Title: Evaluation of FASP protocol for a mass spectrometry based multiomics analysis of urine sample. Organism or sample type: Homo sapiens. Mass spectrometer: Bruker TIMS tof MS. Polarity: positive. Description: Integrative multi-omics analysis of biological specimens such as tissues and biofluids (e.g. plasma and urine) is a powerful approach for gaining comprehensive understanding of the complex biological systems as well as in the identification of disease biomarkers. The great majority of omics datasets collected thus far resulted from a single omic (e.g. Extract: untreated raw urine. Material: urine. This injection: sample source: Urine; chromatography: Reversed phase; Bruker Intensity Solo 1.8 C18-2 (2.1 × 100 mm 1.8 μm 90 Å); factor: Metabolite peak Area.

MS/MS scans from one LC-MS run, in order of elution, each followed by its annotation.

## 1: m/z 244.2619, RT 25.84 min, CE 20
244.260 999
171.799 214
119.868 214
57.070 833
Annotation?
The ion is C15H34NO+. Confidence 0.95.
Peak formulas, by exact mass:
  57.070 C4H9+
  244.260 C15H34NO+ precursor

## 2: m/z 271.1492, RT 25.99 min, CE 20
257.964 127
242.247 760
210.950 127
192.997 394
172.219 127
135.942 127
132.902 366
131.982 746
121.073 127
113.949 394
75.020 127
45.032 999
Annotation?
No confident match or formula.

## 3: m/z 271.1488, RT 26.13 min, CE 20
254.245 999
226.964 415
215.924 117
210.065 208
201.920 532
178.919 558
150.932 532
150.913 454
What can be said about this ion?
Unknown.

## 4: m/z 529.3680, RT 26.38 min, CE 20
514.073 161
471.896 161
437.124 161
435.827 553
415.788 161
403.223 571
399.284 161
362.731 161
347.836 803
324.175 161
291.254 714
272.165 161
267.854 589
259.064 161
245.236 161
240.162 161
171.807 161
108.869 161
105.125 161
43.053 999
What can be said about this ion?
No annotation.

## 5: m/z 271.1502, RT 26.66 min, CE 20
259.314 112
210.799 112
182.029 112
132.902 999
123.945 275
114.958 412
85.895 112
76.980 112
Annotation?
No confident match or formula.
